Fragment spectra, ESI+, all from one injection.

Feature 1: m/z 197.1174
93.070:107[C7H9+] 105.070:83[C8H9+ loss of C3H8O3] 107.086:625[C8H11+ loss of C3H6O3] 119.086:160[C9H11+ loss of C2H6O3] 121.101:85 123.080:98[C8H11O+ loss of C3H6O2] 133.101:430[C10H13+ loss of CH2O2 + H2O] 135.117:349[C10H15+ loss of CH2O3] 137.096:111[C9H13O+ loss of C2H4O2] 151.112:196[C10H15O+ loss of CH2O2] 161.096:238[C11H13O+ loss of 2 H2O] 167.107:250 179.107:861[C11H15O2+ loss of H2O] 197.117:999[C11H17O3+ precursor]
Assignment: Level 2: Loliolide | C11H16O3 | [M+H]+ | CC1(C)CC(O)CC2(C)OC(=O)C=C12 Stereochemistry is not determined. Retention time: 306 s.

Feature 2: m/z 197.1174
93.070:68[C7H9+] 95.049:88[C6H7O+] 95.086:45[C7H11+] 105.070:39[C8H9+ loss of C3H8O3] 107.086:213[C8H11+ loss of C3H6O3] 109.101:94[C8H13+ loss of C3H4O3] 123.117:112[C9H15+ loss of C2H2O3] 133.101:220[C10H13+ loss of CH2O2 + H2O] 135.117:320[C10H15+ loss of CH2O3] 137.096:161[C9H13O+ loss of C2H4O2] 151.112:97[C10H15O+ loss of CH2O2] 161.096:180[C11H13O+ loss of 2 H2O] 179.107:999[C11H15O2+ loss of H2O] 197.117:572[C11H17O3+ precursor]
Assignment: Level 2: Loliolide | C11H16O3 | [M+H]+ | CC1(C)CC(O)CC2(C)OC(=O)C=C12 Regioisomers cannot be ruled out by MS2. Retention time: 325 s.

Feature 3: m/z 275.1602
84.045:225[C4H6NO+] 86.097:999[C5H12N+] 130.050:104[C5H8NO3+] 146.118:743[C7H16NO2+] 184.133:61[C10H18NO2+ loss of C2H5NO3] 198.113:60[C10H16NO3+ loss of C2H7NO2] 212.128:60[C11H18NO3+ loss of CH5NO2] 258.134:124[C12H20NO5+ loss of NH3] 275.161:111[C12H23N2O5+ precursor]
Assignment: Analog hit: gamma-Glutamylleucine | CC(C)CC(N=C(O)CCC(N)C(=O)O)C(=O)O | [M+H]+ | delta +14.0157 | +CH2. 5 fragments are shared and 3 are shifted. Likely C12H22N2O5, observed as [M+H]+. Probably one more CH2 (methylated form or homolog); the site is not known. Retention time: 237 s.

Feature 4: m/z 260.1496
81.070:41[C6H9+] 93.070:31 95.086:82[C7H11+] 99.044:184[C5H7O2+] 119.086:202[C9H11+] 123.081:322[C8H11O+] 125.060:34 127.075:48[C7H11O2+] 137.096:72[C9H13O+] 147.081:118[C10H11O+] 155.107:89[C9H15O2+] 165.091:349[C10H13O2+ loss of C2H9NO3] 183.102:999[C10H15O3+ loss of C2H7NO2] 243.123:95[C12H19O5+ loss of NH3]
Assignment: Ion formula C12H22NO5+; adduct and structure open. Retention time: 306 s.

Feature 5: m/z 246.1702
81.070:37 95.086:164[C7H11+] 101.060:45[C5H9O2+] 123.081:81[C8H11O+] 125.060:179[C7H9O2+] 130.050:40 147.117:108[C11H15+ loss of CH9NO4] 151.112:56[C10H15O+ loss of C2H9NO3] 165.128:116[C11H17O+ loss of CH7NO3] 175.112:69[C12H15O+ loss of H9NO3] 183.138:67[C11H19O2+ loss of CH5NO2] 193.122:436[C12H17O2+ loss of 2 H2O + NH3] 211.133:999[C12H19O3+ loss of H2O + NH3] 246.169:40[C12H24NO4+ precursor]
Assignment: Ion formula C12H24NO4+; adduct and structure open. Retention time: 298 s.

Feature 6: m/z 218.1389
95.086:108[C7H11+] 97.065:262[C6H9O+] 113.096:124[C7H13O+] 115.075:47[C6H11O2+] 143.070:37 155.107:999[C9H15O2+ loss of CH5NO2] 201.112:118[C10H17O4+ loss of NH3]
Assignment: Ion formula C10H20NO4+; adduct and structure open. Retention time: 284 s.

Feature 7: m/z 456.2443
97.101:101[C7H13+] 107.086:52[C8H11+] 125.096:214[C8H13O+] 135.081:61[C9H11O+] 153.091:55[C9H13O2+] 171.102:74[C9H15O3+] 185.118:39 189.112:132[C9H17O4+] 203.128:273[C10H19O4+] 227.128:86[C12H19O4+] 245.139:34 259.154:999[C13H23O5+]
Assignment: C19H38NO11+; most likely C19H34O11 as [M+NH4]+. No structure assigned. Class: Glycerolipids. Retention time: 328 s.

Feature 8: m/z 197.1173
93.070:117[C7H9+] 95.049:71[C6H7O+] 105.070:80[C8H9+ loss of C3H8O3] 107.086:625[C8H11+ loss of C3H6O3] 109.101:65[C8H13+ loss of C3H4O3] 119.086:58[C9H11+ loss of C2H6O3] 133.101:465[C10H13+ loss of CH2O2 + H2O] 135.117:557[C10H15+ loss of CH2O3] 137.060:47[C8H9O2+ loss of C3H8O] 137.096:95[C9H13O+ loss of C2H4O2] 151.112:74[C10H15O+ loss of CH2O2] 161.096:327[C11H13O+ loss of 2 H2O] 179.107:999[C11H15O2+ loss of H2O] 197.117:970[C11H17O3+ precursor]
Assignment: Neutral formula C11H16O3 ([M+H]+); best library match Loliolide, SMILES CC1(C)CC(O)CC2(C)OC(=O)C=C12. Retention time: 299 s.

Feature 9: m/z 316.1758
99.044:999[C5H7O2+] 100.113:41 109.065:38 109.102:45[C8H13+] 163.076:57[C10H11O2+] 165.091:142[C10H13O2+] 186.150:36 203.108:49[C13H15O2+] 217.123:33 221.118:143[C13H17O3+ loss of C2H9NO3] 245.118:93[C15H17O3+ loss of H9NO3] 263.128:241[C15H19O4+ loss of 2 H2O + NH3] 281.139:450[C15H21O5+ loss of H2O + NH3]
Assignment: C15H26NO6+; most likely C15H22O6 as [M+NH4]+. No structure assigned. Retention time: 320 s.

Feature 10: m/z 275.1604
84.045:480[C4H6NO+] 86.097:999[C5H12N+] 116.071:59[C5H10NO2+] 132.102:856[C6H14NO2+] 144.066:338[C6H10NO3+] 183.102:31[C10H15O3+ loss of C2H8N2O2] 198.113:85[C10H16NO3+ loss of C2H7NO2] 212.128:72[C11H18NO3+ loss of CH5NO2] 258.134:174[C12H20NO5+ loss of NH3] 275.161:220[C12H23N2O5+ precursor]
Assignment: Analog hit: gamma-Glutamylleucine | CC(C)CC(N=C(O)CCC(N)C(=O)O)C(=O)O | [M+H]+ | delta +14.0157 | +CH2. 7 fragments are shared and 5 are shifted. Likely C12H22N2O5, observed as [M+H]+. Likely change: one more CH2 (methylated form or homolog). Retention time: 199 s.

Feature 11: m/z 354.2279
136.076:40[C8H10NO+] 137.084:42 138.092:37[C8H12NO+] 150.091:72[C9H12NO+] 164.070:23[C9H10NO2+] 166.087:54[C9H12NO2+] 178.087:23[C10H12NO2+] 276.195:18 286.181:54[C18H24NO2+ loss of CH8O3] 304.191:343[C18H26NO3+ loss of CH6O2] 318.207:151[C19H28NO3+ loss of 2 H2O] 336.217:561[C19H30NO4+ loss of H2O] 354.228:999[C19H32NO5+ precursor]
Assignment: C19H32NO5+; most likely C19H31NO5 as [M+H]+. No structure assigned. Retention time: 314 s.

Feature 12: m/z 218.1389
99.044:272[C5H7O2+] 123.081:75[C8H11O+ loss of C2H9NO3] 125.060:34 127.075:60[C7H11O2+ loss of C3H9NO2] 137.096:71[C9H13O+ loss of CH7NO3] 141.091:41[C8H13O2+ loss of C2H7NO2] 155.107:132[C9H15O2+ loss of CH5NO2] 165.091:274[C10H13O2+ loss of 2 H2O + NH3] 183.102:999[C10H15O3+ loss of H2O + NH3]
Assignment: Ion formula C10H20NO4+; adduct and structure open. Retention time: 217 s.

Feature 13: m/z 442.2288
83.086:102[C6H11+] 111.081:116[C7H11O+] 139.075:97[C8H11O2+] 143.107:32 157.086:140[C8H13O3+] 175.097:98[C8H15O4+] 189.112:294[C9H17O4+] 213.113:99[C11H17O4+] 231.123:31 245.139:999[C12H21O5+]
Assignment: C18H36NO11+; most likely C18H32O11 as [M+NH4]+. No structure assigned. Retention time: 306 s.

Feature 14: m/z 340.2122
234.149:20[C14H20NO2+] 246.149:32[C15H20NO2+ loss of C3H10O3] 262.144:15 264.160:73[C15H22NO3+ loss of C3H8O2] 276.196:40[C17H26NO2+ loss of CH2O2 + H2O] 280.155:17[C15H22NO4+ loss of C3H8O] 286.180:42[C18H24NO2+ loss of 3 H2O] 304.191:422[C18H26NO3+ loss of 2 H2O] 317.892:15 322.202:335[C18H28NO4+ loss of H2O] 340.212:999[C18H30NO5+ precursor]
Assignment: C18H30NO5+; most likely C18H29NO5 as [M+H]+. No structure assigned. Retention time: 266 s.

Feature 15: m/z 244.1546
80.030:279 99.044:501[C5H7O2+] 100.094:288 107.086:445[C8H11+] 107.967:412 111.081:626[C7H11O+] 170.117:477[C9H16NO2+ loss of C3H6O2] 175.204:281 186.146:295 191.107:623[C12H15O2+ loss of 2 H2O + NH3] 209.117:999[C12H17O3+ loss of H2O + NH3] 226.217:470 227.092:400 227.128:517[C12H19O4+ loss of NH3]
Assignment: Ion formula C12H22NO4+; adduct and structure open. Retention time: 254 s.

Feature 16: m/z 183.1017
93.070:300[C7H9+ loss of C3H6O3] 95.086:402[C7H11+ loss of C3H4O3] 97.065:283[C6H9O+ loss of C4H6O2] 99.044:999[C5H7O2+ loss of C5H8O] 113.964:690 119.086:203[C9H11+ loss of CH2O2 + H2O] 123.080:894[C8H11O+ loss of C2H4O2] 125.060:616[C7H9O2+ loss of C3H6O] 127.075:205[C7H11O2+ loss of C3H4O] 137.096:496[C9H13O+ loss of CH2O2] 147.080:220[C10H11O+ loss of 2 H2O] 155.107:297[C9H15O2+ loss of CO] 165.091:742[C10H13O2+ loss of H2O] 183.102:664[C10H15O3+ precursor]
Assignment: Ion formula C10H15O3+; adduct and structure open. Retention time: 226 s.

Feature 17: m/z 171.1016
83.086:999[C6H11+ loss of C3H4O3] 93.070:39 107.086:259[C8H11+ loss of CH2O2 + H2O] 111.081:127[C7H11O+ loss of C2H4O2] 125.096:244[C8H13O+ loss of CH2O2] 153.091:30
Assignment: Ion formula C9H15O3+; adduct and structure open. Retention time: 280 s.

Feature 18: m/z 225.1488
99.044:999[C5H7O2+] 107.086:294[C8H11+] 109.065:254[C7H9O+] 121.101:123 123.081:168[C8H11O+] 123.117:125[C9H15+] 125.096:92[C8H13O+] 139.112:85[C9H15O+ loss of C4H6O2] 147.117:94[C11H15+ loss of C2H6O3] 149.096:174[C10H13O+ loss of C3H8O2] 165.128:146[C11H17O+ loss of C2H4O2] 167.107:430[C10H15O2+ loss of C3H6O] 183.138:412[C11H19O2+ loss of C2H2O] 225.148:348[C13H21O3+ precursor]
Assignment: Ion formula C13H21O3+; adduct and structure open. Retention time: 329 s.

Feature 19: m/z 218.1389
95.086:35 99.044:252[C5H7O2+] 123.081:88[C8H11O+ loss of C2H9NO3] 125.060:32 127.076:59[C7H11O2+ loss of C3H9NO2] 137.096:75[C9H13O+ loss of CH7NO3] 141.091:48[C8H13O2+ loss of C2H7NO2] 147.080:30 155.107:125[C9H15O2+ loss of CH5NO2] 165.091:263[C10H13O2+ loss of 2 H2O + NH3] 183.102:999[C10H15O3+ loss of H2O + NH3]
Assignment: Ion formula C10H20NO4+; adduct and structure open. Retention time: 222 s.

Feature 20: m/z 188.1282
83.086:580[C6H11+] 86.097:47[C5H12N+] 93.070:63[C7H9+ loss of C2H9NO3] 95.086:48[C7H11+ loss of C2H7NO3] 110.096:73[C7H12N+ loss of C2H6O3] 111.080:696[C7H11O+ loss of C2H7NO2] 125.096:73[C8H13O+ loss of CH5NO2] 128.107:312[C7H14NO+ loss of C2H4O2] 138.091:187[C8H12NO+ loss of CH6O2] 139.075:999[C8H11O2+ loss of CH7NO] 143.107:58[C8H15O2+ loss of CH3NO] 156.102:900[C8H14NO2+ loss of CH4O] 157.086:200[C8H13O3+ loss of CH5N] 174.113:518[C8H16NO3+ loss of CH2]
Assignment: Ion formula C9H18NO3+; adduct and structure open. Retention time: 294 s.

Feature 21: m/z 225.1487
99.044:597[C5H7O2+] 107.086:311[C8H11+] 109.065:286[C7H9O+] 109.101:964[C8H13+] 121.101:229 147.117:379[C11H15+ loss of C2H6O3] 149.097:393[C10H13O+ loss of C3H8O2] 165.091:224[C10H13O2+ loss of C3H8O] 165.128:247[C11H17O+ loss of C2H4O2] 167.106:269[C10H15O2+ loss of C3H6O] 183.138:205 189.128:263[C13H17O+ loss of 2 H2O] 207.138:999[C13H19O2+ loss of H2O] 225.150:324[C13H21O3+ precursor]
Assignment: Level 3: related to the [M+H]+ ion of 7-methylidene-10-oxo-4-propan-2-ylundec-5-enoic acid, C=C(C=CC(CCC(=O)O)C(C)C)CCC(C)=O, with -C2H4 (-28.0313 Da). (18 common, 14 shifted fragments) Likely C13H20O3, observed as [M+H]+. The scaffold is a hypothesis. Retention time: 335 s.

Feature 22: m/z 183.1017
81.070:32 95.086:187[C7H11+ loss of C3H4O3] 98.984:90 113.964:108 123.081:883[C8H11O+ loss of C2H4O2] 127.016:40 141.091:613[C8H13O2+ loss of C2H2O] 151.076:999[C9H11O2+ loss of CH4O] 165.091:35 183.102:52[C10H15O3+ precursor]
Assignment: Ion formula C10H15O3+; adduct and structure open. Retention time: 334 s.

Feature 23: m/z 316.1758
99.044:334[C5H7O2+] 119.085:51[C9H11+] 123.080:90[C8H11O+] 137.096:36 147.081:34 155.107:37 165.091:186[C10H13O2+] 183.102:999[C10H15O3+] 298.216:44
Assignment: Ion formula C15H26NO6+; adduct and structure open. Retention time: 333 s.

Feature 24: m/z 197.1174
93.070:76[C7H9+] 95.049:109[C6H7O+] 95.086:71[C7H11+] 107.086:214[C8H11+ loss of C3H6O3] 109.065:82[C7H9O+ loss of C4H8O2] 109.101:127[C8H13+ loss of C3H4O3] 119.085:72[C9H11+ loss of C2H6O3] 133.101:254[C10H13+ loss of CH2O2 + H2O] 135.117:290[C10H15+ loss of CH2O3] 137.096:254[C9H13O+ loss of C2H4O2] 151.112:158[C10H15O+ loss of CH2O2] 161.096:201[C11H13O+ loss of 2 H2O] 179.107:999[C11H15O2+ loss of H2O] 197.117:602[C11H17O3+ precursor]
Assignment: [M+H]+ of Loliolide (C11H16O3); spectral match. CC1(C)CC(O)CC2(C)OC(=O)C=C12. Retention time: 330 s.

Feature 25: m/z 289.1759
84.045:266[C4H6NO+] 86.097:999[C5H12N+] 116.071:34 144.066:138[C6H10NO3+] 146.118:759[C7H16NO2+] 184.133:37 212.128:95[C11H18NO3+ loss of C2H7NO2] 272.149:115[C13H22NO5+ loss of NH3] 289.176:105[C13H25N2O5+ precursor]
Assignment: C13H25N2O5+; most likely C13H24N2O5 as [M+H]+. No structure assigned. Class: Carboxylic acids and derivatives. Retention time: 241 s.
Chance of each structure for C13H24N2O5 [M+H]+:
- COC(=O)C(N)CCC(=O)NC(CC(C)C)C(=O)OC (in silico) 0.13
- something else 0.87

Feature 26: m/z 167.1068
79.054:63[C6H7+ loss of C4H8O2] 81.070:88[C6H9+ loss of C4H6O2] 84.960:516 93.070:99[C7H9+ loss of C3H6O2] 97.065:51[C6H9O+ loss of C4H6O] 102.970:91 105.070:52[C8H9+ loss of C2H6O2] 107.086:805[C8H11+ loss of C2H4O2] 109.065:220[C7H9O+ loss of C3H6O] 121.101:219 127.075:44[C7H11O2+ loss of C3H4] 131.086:51[C10H11+ loss of 2 H2O] 149.096:999[C10H13O+ loss of H2O] 167.107:720[C10H15O2+ precursor]
Assignment: Ion formula C10H15O2+; adduct and structure open. Retention time: 291 s.

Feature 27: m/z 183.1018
93.070:235[C7H9+ loss of C3H6O3] 95.086:245[C7H11+ loss of C3H4O3] 97.065:258[C6H9O+ loss of C4H6O2] 99.044:999[C5H7O2+ loss of C5H8O] 113.964:206 119.086:142[C9H11+ loss of CH2O2 + H2O] 123.080:495[C8H11O+ loss of C2H4O2] 125.060:579[C7H9O2+ loss of C3H6O] 127.075:209[C7H11O2+ loss of C3H4O] 137.096:465[C9H13O+ loss of CH2O2] 147.081:172[C10H11O+ loss of 2 H2O] 155.107:291[C9H15O2+ loss of CO] 165.091:615[C10H13O2+ loss of H2O] 183.102:633[C10H15O3+ precursor]
Assignment: Ion formula C10H15O3+; adduct and structure open. May be an in-source fragment. Retention time: 216 s.

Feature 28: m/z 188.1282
83.086:999[C6H11+] 107.086:95[C8H11+ loss of CH7NO3] 111.080:70[C7H11O+ loss of C2H7NO2] 125.096:172[C8H13O+ loss of CH5NO2] 153.091:38 171.102:255[C9H15O3+ loss of NH3]
Assignment: C9H18NO3+; most likely C9H14O3 as [M+NH4]+. No structure assigned. Retention time: 280 s.

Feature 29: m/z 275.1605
84.045:367[C4H6NO+] 86.097:999[C5H12N+] 116.071:45[C5H10NO2+] 132.102:679[C6H14NO2+] 144.066:256[C6H10NO3+] 198.112:65[C10H16NO3+ loss of C2H7NO2] 212.128:68[C11H18NO3+ loss of CH5NO2] 258.134:113[C12H20NO5+ loss of NH3] 275.161:186[C12H23N2O5+ precursor]
Assignment: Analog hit: gamma-Glutamylleucine | CC(C)CC(N=C(O)CCC(N)C(=O)O)C(=O)O | [M+H]+ | delta +14.0157 | +CH2. 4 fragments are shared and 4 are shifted. Likely C12H22N2O5, observed as [M+H]+. Likely change: one more CH2 (methylated form or homolog). Retention time: 188 s.

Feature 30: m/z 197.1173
91.054:34[C7H7+] 93.070:84[C7H9+] 105.070:54[C8H9+ loss of C3H8O3] 107.086:314[C8H11+ loss of C3H6O3] 119.086:39[C9H11+ loss of C2H6O3] 121.065:33[C8H9O+ loss of C3H8O2] 133.101:315[C10H13+ loss of CH2O2 + H2O] 135.117:555[C10H15+ loss of CH2O3] 137.096:40[C9H13O+ loss of C2H4O2] 151.112:41[C10H15O+ loss of CH2O2] 161.096:283[C11H13O+ loss of 2 H2O] 179.107:992[C11H15O2+ loss of H2O] 197.117:999[C11H17O3+ precursor]
Assignment: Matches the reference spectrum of Loliolide. Formula C11H16O3, ion [M+H]+, structure CC1(C)CC(O)CC2(C)OC(=O)C=C12. Retention time: 319 s.

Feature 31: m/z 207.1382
89.060:187 93.070:77[C7H9+] 105.070:72[C8H9+] 107.086:89[C8H11+] 109.065:68[C7H9O+ loss of C6H10O] 111.080:108[C7H11O+ loss of C6H8O] 119.086:88[C9H11+ loss of C4H8O2] 123.080:88[C8H11O+ loss of C5H8O] 147.081:82[C10H11O+ loss of C3H8O] 147.117:135[C11H15+ loss of C2H4O2] 149.096:287[C10H13O+ loss of C3H6O] 161.132:81[C12H17+ loss of CH2O2] 189.127:220[C13H17O+ loss of H2O] 207.138:999[C13H19O2+ precursor]
Assignment: Ion formula C13H19O2+; adduct and structure open. Retention time: 324 s.

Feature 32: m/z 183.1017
93.070:270[C7H9+ loss of C3H6O3] 95.086:304[C7H11+ loss of C3H4O3] 97.065:261[C6H9O+ loss of C4H6O2] 99.044:999[C5H7O2+ loss of C5H8O] 113.964:243 119.086:148[C9H11+ loss of CH2O2 + H2O] 123.081:559[C8H11O+ loss of C2H4O2] 125.060:600[C7H9O2+ loss of C3H6O] 127.076:212[C7H11O2+ loss of C3H4O] 137.096:456[C9H13O+ loss of CH2O2] 147.081:177[C10H11O+ loss of 2 H2O] 155.107:303[C9H15O2+ loss of CO] 165.091:652[C10H13O2+ loss of H2O] 183.102:622[C10H15O3+ precursor]
Assignment: Ion formula C10H15O3+; adduct and structure open. Retention time: 221 s.

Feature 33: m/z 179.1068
91.054:67[C7H7+ loss of C4H8O2] 93.070:107[C7H9+ loss of C4H6O2] 95.086:78[C7H11+ loss of C4H4O2] 105.070:153[C8H9+ loss of C3H6O2] 107.086:231[C8H11+ loss of C3H4O2] 119.086:153[C9H11+ loss of C2H4O2] 121.065:79[C8H9O+ loss of C3H6O] 133.065:71[C9H9O+ loss of C2H6O] 133.101:401[C10H13+ loss of CH2O2] 137.061:75[C8H9O2+ loss of C3H6] 137.097:137[C9H13O+ loss of C2H2O] 151.113:92 161.096:266[C11H13O+ loss of H2O] 179.107:999[C11H15O2+ precursor]
Assignment: Ion formula C11H15O2+; adduct and structure open. Co-elutes with scan 30, which gives this ion as a fragment: possibly formed in the source. Retention time: 320 s.

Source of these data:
Acquired on: Q Exactive
Preparation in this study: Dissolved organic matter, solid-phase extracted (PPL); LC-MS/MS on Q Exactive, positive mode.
This injection: method: Q Exactive, positive mode, MS2; material: dissolved organic matter
Data set: DOM Interlab-LCMS Lab1
